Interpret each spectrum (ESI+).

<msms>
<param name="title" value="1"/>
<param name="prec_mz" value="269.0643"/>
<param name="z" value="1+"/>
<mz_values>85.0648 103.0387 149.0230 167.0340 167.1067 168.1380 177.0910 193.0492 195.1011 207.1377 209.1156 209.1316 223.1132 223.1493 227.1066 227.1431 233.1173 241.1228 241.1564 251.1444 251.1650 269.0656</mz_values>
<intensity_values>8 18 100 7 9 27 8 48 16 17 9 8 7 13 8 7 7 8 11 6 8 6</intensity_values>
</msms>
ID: C12H13O7+; most likely C12H12O7 as [M+H]+. No structure assigned. It comes off at 10.5 min.
Peak assignments: 269.0656 precursor; 193.0492 C10H9O4+; 167.0340 C8H7O4+; 149.0230 C8H5O3+; 103.0387 C4H7O3+; 85.0648 C5H9O+

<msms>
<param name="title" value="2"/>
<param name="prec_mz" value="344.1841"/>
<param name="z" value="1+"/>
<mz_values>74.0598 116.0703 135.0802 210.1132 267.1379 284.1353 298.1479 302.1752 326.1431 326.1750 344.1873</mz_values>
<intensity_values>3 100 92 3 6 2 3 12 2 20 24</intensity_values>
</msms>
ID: Ion formula C20H26NO4+; adduct and structure open. Likely class: Benzene and substituted derivatives. It comes off at 11.0 min.
Peak assignments: 344.1873 precursor; 326.1750 C20H24NO3+; 302.1752 C18H24NO3+; 267.1379 C18H19O2+; 135.0802 C9H11O+; 116.0703 C5H10NO2+

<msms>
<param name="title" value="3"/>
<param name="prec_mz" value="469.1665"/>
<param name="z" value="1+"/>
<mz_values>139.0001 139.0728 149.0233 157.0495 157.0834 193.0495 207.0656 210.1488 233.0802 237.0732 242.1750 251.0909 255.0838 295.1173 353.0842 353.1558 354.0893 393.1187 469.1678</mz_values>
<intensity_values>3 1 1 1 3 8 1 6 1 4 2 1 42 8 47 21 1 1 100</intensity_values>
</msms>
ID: C20H30NaO11+; most likely C20H30O11 as [M+Na]+. No structure assigned. Likely class: Carboxylic acids and derivatives. It comes off at 10.7 min.
Peak assignments: 469.1678 precursor; 353.1558 C16H26NaO7+; 353.0842 C14H18NaO9+; 295.1173 C15H19O6+; 255.0838 C10H16NaO6+; 237.0732 C10H14NaO5+; 193.0495 C10H9O4+; 157.0834 C6H14NaO3+; 139.0001 C4H4NaO4+

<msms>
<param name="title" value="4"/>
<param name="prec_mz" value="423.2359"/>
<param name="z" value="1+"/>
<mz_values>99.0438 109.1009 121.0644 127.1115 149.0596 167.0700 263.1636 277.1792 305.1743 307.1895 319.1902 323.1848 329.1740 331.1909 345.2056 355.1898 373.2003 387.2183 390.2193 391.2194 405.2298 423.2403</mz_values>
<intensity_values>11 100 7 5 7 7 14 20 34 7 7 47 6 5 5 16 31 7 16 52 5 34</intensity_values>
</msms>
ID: Ion formula C23H35O7+; adduct and structure open. It comes off at 10.6 min.
Peak assignments: 423.2403 precursor; 373.2003 C22H29O5+; 355.1898 C22H27O4+; 345.2056 C21H29O4+; 329.1740 C20H25O4+; 323.1848 C18H27O5+; 319.1902 C19H27O4+; 307.1895 C18H27O4+; 305.1743 C18H25O4+; 277.1792 C17H25O3+; 263.1636 C16H23O3+; 167.0700 C9H11O3+; 149.0596 C9H9O2+; 127.1115 C8H15O+; 121.0644 C8H9O+; 109.1009 C8H13+; 99.0438 C5H7O2+

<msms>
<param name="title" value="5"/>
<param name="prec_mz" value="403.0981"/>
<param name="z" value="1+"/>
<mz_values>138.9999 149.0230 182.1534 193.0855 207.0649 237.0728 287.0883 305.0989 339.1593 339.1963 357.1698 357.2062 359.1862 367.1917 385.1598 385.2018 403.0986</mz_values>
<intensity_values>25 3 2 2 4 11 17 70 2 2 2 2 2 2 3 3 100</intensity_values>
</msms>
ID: C18H20NaO9+; most likely C18H20O9 as [M+Na]+. No structure assigned. It comes off at 10.6 min.
Peak assignments: 403.0986 precursor; 305.0989 C14H18NaO6+; 287.0883 C14H16NaO5+; 237.0728 C10H14NaO5+; 207.0649 C11H11O4+; 138.9999 C4H4NaO4+

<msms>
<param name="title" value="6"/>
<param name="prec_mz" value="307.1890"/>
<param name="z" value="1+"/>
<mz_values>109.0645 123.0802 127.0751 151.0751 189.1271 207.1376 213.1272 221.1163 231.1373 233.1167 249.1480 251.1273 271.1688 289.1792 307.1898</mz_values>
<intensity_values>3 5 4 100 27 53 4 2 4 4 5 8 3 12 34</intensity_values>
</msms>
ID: Ion formula C18H27O4+; adduct and structure open. It comes off at 10.5 min.
Peak assignments: 307.1898 precursor; 289.1792 C18H25O3+; 251.1273 C14H19O4+; 249.1480 C15H21O3+; 207.1376 C13H19O2+; 189.1271 C13H17O+; 151.0751 C9H11O2+; 127.0751 C7H11O2+; 123.0802 C8H11O+

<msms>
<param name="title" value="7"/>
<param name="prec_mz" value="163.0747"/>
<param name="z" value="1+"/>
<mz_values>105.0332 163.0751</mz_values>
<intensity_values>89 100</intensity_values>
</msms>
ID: C10H11O2+; most likely C10H10O2 as [M+H]+. No structure assigned. It comes off at 11.0 min.
Structure candidates for C10H10O2 [M+H]+, most likely first: 18% Allyl benzoate, C=CCOC(=O)c1ccccc1; 9% Benzoylacetone, CC(=O)CC(=O)c1ccccc1; 73% something else
Peak assignments: 163.0751 precursor; 105.0332 C7H5O+

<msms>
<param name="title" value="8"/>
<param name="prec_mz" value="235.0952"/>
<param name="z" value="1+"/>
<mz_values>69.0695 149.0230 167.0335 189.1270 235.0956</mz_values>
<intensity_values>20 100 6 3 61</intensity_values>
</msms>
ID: Ion formula C13H15O4+; adduct and structure open. It comes off at 10.9 min.
Peak assignments: 235.0956 precursor; 167.0335 C8H7O4+; 149.0230 C8H5O3+; 69.0695 C5H9+

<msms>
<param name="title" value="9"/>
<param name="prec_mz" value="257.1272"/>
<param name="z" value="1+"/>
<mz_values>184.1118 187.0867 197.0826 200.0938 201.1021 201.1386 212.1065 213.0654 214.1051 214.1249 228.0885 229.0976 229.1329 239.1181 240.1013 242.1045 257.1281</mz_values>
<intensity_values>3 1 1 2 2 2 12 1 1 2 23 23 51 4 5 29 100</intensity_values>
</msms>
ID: Ion formula C15H17N2O2+; adduct and structure open. It comes off at 10.9 min.
Peak assignments: 257.1281 precursor; 242.1045 C14H14N2O2+•; 240.1013 C15H14NO2+; 239.1181 C15H15N2O+; 229.1329 C14H17N2O+; 228.0885 C13H12N2O2+•; 212.1065 C14H14NO+; 184.1118 C13H14N+

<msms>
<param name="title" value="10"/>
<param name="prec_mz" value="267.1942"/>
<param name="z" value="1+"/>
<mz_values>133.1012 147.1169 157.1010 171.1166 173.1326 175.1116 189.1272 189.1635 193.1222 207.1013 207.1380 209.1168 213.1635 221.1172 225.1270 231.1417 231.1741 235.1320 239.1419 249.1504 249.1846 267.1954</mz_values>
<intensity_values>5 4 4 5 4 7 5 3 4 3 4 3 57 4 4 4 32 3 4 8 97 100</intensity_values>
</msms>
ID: Ion formula C16H27O3+; adduct and structure open. It comes off at 10.7 min.
Peak assignments: 267.1954 precursor; 249.1846 C16H25O2+; 231.1741 C16H23O+; 213.1635 C16H21+; 193.1222 C12H17O2+; 189.1272 C13H17O+; 173.1326 C13H17+; 171.1166 C13H15+; 133.1012 C10H13+

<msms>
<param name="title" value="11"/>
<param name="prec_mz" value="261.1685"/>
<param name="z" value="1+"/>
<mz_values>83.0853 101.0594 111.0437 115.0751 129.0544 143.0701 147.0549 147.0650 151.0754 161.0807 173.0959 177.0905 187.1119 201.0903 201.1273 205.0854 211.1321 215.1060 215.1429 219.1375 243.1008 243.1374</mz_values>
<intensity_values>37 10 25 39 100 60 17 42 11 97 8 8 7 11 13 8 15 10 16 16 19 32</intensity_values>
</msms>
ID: C13H25O5+; most likely C13H24O5 as [M+H]+. No structure assigned. It comes off at 10.6 min.
Structure candidates for C13H24O5 [M+H]+, most likely first: 10% 6-O-(6-hydroxyhexyl) 1-O-methyl hexanedioate, COC(=O)CCCCC(=O)OCCCCCCO; 90% something else
Peak assignments: 211.1321 C12H19O3+; 177.0905 C11H13O2+; 173.0959 C12H13O+; 161.0807 C7H13O4+; 147.0650 C6H11O4+; 143.0701 C7H11O3+; 129.0544 C6H9O3+; 115.0751 C6H11O2+; 111.0437 C6H7O2+; 101.0594 C5H9O2+; 83.0853 C6H11+

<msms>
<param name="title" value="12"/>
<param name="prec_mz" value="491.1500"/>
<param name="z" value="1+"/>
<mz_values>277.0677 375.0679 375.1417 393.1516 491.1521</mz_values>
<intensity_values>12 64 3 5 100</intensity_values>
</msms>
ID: C22H28NaO11+; most likely C22H28O11 as [M+Na]+. No structure assigned. It comes off at 10.9 min.
Peak assignments: 491.1521 precursor; 393.1516 C18H26NaO8+; 375.0679 C16H16NaO9+; 277.0677 C12H14NaO6+

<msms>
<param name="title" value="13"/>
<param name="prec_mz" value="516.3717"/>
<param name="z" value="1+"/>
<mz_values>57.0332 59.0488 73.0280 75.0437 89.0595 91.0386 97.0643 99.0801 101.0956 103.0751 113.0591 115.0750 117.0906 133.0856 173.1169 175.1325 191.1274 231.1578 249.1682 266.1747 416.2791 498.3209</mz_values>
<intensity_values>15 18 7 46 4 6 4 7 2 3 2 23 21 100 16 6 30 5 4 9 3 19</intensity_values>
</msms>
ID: C24H54NO10+; most likely C24H50O10 as [M+NH4]+. No structure assigned. It comes off at 10.4 min.
Peak assignments: 266.1747 C15H24NO3+; 249.1682 C12H25O5+; 231.1578 C12H23O4+; 191.1274 C9H19O4+; 175.1325 C9H19O3+; 173.1169 C9H17O3+; 133.0856 C6H13O3+; 117.0906 C6H13O2+; 115.0750 C6H11O2+; 99.0801 C6H11O+; 97.0643 C6H9O+; 91.0386 C3H7O3+; 75.0437 C3H7O2+; 73.0280 C3H5O2+; 59.0488 C3H7O+; 57.0332 C3H5O+

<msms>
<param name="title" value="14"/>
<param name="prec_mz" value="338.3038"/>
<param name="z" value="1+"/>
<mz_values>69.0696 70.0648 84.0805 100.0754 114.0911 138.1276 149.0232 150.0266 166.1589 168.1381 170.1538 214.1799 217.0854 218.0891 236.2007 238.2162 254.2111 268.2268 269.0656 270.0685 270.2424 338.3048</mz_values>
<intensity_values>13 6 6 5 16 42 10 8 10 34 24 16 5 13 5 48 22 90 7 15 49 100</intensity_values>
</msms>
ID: Ion formula C21H40NO2+; adduct and structure open. It comes off at 10.4 min.
Peak assignments: 338.3048 precursor; 270.2424 C16H32NO2+; 268.2268 C16H30NO2+; 254.2111 C15H28NO2+; 238.2162 C15H28NO+; 236.2007 C15H26NO+; 214.1799 C12H24NO2+; 170.1538 C10H20NO+; 168.1381 C10H18NO+; 166.1589 C11H20N+; 138.1276 C9H16N+; 114.0911 C6H12NO+; 100.0754 C5H10NO+; 84.0805 C5H10N+; 70.0648 C4H8N+; 69.0696 C5H9+

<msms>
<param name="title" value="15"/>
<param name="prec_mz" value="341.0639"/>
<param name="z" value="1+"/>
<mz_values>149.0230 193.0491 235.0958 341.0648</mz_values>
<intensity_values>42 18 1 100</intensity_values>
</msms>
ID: Ion formula C18H13O7+; adduct and structure open. It comes off at 10.8 min.
Peak assignments: 341.0648 precursor; 193.0491 C10H9O4+; 149.0230 C8H5O3+

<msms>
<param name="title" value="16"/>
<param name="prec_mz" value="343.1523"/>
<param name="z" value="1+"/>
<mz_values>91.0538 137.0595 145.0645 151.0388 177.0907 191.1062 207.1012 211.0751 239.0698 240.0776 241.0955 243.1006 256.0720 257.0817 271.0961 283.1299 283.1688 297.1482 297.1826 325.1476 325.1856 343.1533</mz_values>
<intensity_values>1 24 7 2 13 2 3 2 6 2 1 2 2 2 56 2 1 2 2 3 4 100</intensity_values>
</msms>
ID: Ion formula C20H23O5+; adduct and structure open. It comes off at 10.8 min.
Peak assignments: 343.1533 precursor; 271.0961 C16H15O4+; 243.1006 C15H15O3+; 239.0698 C15H11O3+; 211.0751 C14H11O2+; 207.1012 C12H15O3+; 177.0907 C11H13O2+; 145.0645 C10H9O+; 137.0595 C8H9O2+

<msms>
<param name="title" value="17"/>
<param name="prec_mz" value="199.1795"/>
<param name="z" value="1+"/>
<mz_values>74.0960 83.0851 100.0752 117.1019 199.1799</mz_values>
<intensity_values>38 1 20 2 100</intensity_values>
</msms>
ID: C11H23N2O+; most likely C11H22N2O as [M+H]+. No structure assigned. Likely class: Organic carbonic acids and derivatives. It comes off at 10.9 min.
Structure candidates for C11H22N2O [M+H]+, most likely first: 20% 3-cyclohexyl-1,1-diethylurea, CCN(CC)C(=O)NC1CCCCC1; 80% something else
Peak assignments: 199.1799 precursor; 117.1019 C5H13N2O+; 100.0752 C5H10NO+; 74.0960 C4H12N+

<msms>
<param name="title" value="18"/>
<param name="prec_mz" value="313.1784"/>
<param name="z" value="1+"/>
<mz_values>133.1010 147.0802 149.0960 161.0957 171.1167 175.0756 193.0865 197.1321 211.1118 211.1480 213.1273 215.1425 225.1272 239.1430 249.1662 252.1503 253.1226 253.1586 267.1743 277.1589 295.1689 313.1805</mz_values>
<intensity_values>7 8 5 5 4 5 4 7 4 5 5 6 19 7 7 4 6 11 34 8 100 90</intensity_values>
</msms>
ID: Ion formula C20H25O3+; adduct and structure open. It comes off at 10.4 min.
Peak assignments: 313.1805 precursor; 295.1689 C20H23O2+; 277.1589 C20H21O+; 267.1743 C19H23O+; 253.1586 C18H21O+; 253.1226 C17H17O2+; 239.1430 C17H19O+; 225.1272 C16H17O+; 215.1425 C15H19O+; 213.1273 C15H17O+; 211.1480 C16H19+; 211.1118 C15H15O+; 197.1321 C15H17+; 175.0756 C11H11O2+; 161.0957 C11H13O+; 149.0960 C10H13O+; 147.0802 C10H11O+; 133.1010 C10H13+

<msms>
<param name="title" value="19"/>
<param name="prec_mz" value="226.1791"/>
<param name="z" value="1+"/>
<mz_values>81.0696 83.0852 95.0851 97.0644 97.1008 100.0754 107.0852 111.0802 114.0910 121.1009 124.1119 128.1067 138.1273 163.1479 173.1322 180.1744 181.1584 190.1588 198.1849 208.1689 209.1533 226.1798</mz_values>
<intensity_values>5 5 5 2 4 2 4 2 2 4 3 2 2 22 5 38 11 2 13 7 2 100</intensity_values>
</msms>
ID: Ion formula C13H24NO2+; adduct and structure open. It comes off at 11.1 min.
Peak assignments: 226.1798 precursor; 209.1533 C13H21O2+; 208.1689 C13H22NO+; 198.1849 C12H24NO+; 190.1588 C13H20N+; 181.1584 C12H21O+; 180.1744 C12H22N+; 173.1322 C13H17+; 163.1479 C12H19+; 138.1273 C9H16N+; 128.1067 C7H14NO+; 124.1119 C8H14N+; 121.1009 C9H13+; 114.0910 C6H12NO+; 111.0802 C7H11O+; 107.0852 C8H11+; 100.0754 C5H10NO+; 97.1008 C7H13+; 97.0644 C6H9O+; 95.0851 C7H11+; 83.0852 C6H11+; 81.0696 C6H9+

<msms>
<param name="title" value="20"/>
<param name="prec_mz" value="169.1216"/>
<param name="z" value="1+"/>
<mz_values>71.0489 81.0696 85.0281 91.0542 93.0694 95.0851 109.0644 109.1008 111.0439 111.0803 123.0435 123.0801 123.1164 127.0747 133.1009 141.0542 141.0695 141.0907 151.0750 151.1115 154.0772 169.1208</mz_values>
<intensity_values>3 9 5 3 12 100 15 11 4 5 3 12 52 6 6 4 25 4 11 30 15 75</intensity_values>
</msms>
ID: Ion formula C10H17O2+; adduct and structure open. It comes off at 10.8 min.
Peak assignments: 169.1208 precursor; 151.1115 C10H15O+; 141.0907 C8H13O2+; 133.1009 C10H13+; 127.0747 C7H11O2+; 123.1164 C9H15+; 123.0801 C8H11O+; 111.0803 C7H11O+; 109.1008 C8H13+; 109.0644 C7H9O+; 95.0851 C7H11+; 93.0694 C7H9+; 85.0281 C4H5O2+; 81.0696 C6H9+

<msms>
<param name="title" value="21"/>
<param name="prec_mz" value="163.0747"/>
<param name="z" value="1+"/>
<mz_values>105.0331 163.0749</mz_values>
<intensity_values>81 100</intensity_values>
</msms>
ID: C10H11O2+; most likely C10H10O2 as [M+H]+. No structure assigned. It comes off at 10.7 min.
Structure candidates for C10H10O2 [M+H]+, most likely first: 35% Allyl benzoate, C=CCOC(=O)c1ccccc1; 14% Benzoylacetone, CC(=O)CC(=O)c1ccccc1; 14% 1-hexa-1,3,5-triynoxybutan-2-ol, C#CC#CC#COCC(O)CC; 37% something else
Peak assignments: 163.0749 precursor; 105.0331 C7H5O+

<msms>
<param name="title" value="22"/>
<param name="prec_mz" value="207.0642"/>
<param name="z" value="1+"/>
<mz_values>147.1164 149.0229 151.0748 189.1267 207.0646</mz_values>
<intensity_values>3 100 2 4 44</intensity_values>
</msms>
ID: Ion formula C11H11O4+; adduct and structure open. Likely class: Benzene and substituted derivatives. It comes off at 10.5 min.
Structure candidates for C11H10O4 [M+H]+, most likely first: 15% 2-prop-2-enoxycarbonylbenzoic acid, C=CCOC(=O)c1ccccc1C(=O)O; 85% something else
Peak assignments: 207.0646 precursor; 149.0229 C8H5O3+

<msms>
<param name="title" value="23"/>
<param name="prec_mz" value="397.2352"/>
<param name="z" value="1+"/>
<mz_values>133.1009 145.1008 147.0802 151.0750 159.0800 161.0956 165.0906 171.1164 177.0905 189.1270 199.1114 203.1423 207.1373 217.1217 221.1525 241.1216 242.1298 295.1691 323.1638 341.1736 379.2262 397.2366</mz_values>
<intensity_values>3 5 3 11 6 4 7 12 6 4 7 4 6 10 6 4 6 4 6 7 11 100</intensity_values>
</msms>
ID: Ion formula C25H33O4+; adduct and structure open. It comes off at 10.3 min.
Peak assignments: 397.2366 precursor; 379.2262 C25H31O3+; 341.1736 C21H25O4+; 323.1638 C21H23O3+; 295.1691 C20H23O2+; 242.1298 C16H18O2+•; 241.1216 C16H17O2+; 221.1525 C14H21O2+; 217.1217 C14H17O2+; 207.1373 C13H19O2+; 203.1423 C14H19O+; 199.1114 C14H15O+; 189.1270 C13H17O+; 177.0905 C11H13O2+; 171.1164 C13H15+; 165.0906 C10H13O2+; 161.0956 C11H13O+; 159.0800 C11H11O+; 151.0750 C9H11O2+; 147.0802 C10H11O+; 145.1008 C11H13+; 133.1009 C10H13+

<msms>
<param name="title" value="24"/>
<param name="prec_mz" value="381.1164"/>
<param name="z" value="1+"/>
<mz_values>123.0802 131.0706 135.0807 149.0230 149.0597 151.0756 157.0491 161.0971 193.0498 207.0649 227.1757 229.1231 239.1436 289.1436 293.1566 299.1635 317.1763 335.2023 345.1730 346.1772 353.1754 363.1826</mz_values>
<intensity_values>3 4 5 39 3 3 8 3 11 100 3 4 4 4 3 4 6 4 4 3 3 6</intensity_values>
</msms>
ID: Ion formula C18H21O9+; adduct and structure open. It comes off at 10.6 min.
Peak assignments: 207.0649 C11H11O4+; 193.0498 C10H9O4+; 157.0491 C7H9O4+; 149.0230 C8H5O3+; 135.0807 C9H11O+

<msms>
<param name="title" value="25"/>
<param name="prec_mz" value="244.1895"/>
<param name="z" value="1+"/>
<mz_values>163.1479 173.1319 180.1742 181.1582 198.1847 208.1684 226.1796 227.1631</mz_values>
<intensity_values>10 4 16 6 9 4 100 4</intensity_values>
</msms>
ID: C13H26NO3+; most likely C13H25NO3 as [M+H]+. No structure assigned. Likely class: Fatty Acyls. It comes off at 11.1 min.
Structure candidates for C13H25NO3 [M+H]+, most likely first: 21% 13-amino-13-oxotridecanoic acid, NC(=O)CCCCCCCCCCCC(=O)O (in silico); 79% something else
Peak assignments: 226.1796 C13H24NO2+; 198.1847 C12H24NO+; 181.1582 C12H21O+; 180.1742 C12H22N+; 163.1479 C12H19+

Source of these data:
Source given for the study: environmental samples
Acquired on: LTQ Orbitrap Elite
Preparation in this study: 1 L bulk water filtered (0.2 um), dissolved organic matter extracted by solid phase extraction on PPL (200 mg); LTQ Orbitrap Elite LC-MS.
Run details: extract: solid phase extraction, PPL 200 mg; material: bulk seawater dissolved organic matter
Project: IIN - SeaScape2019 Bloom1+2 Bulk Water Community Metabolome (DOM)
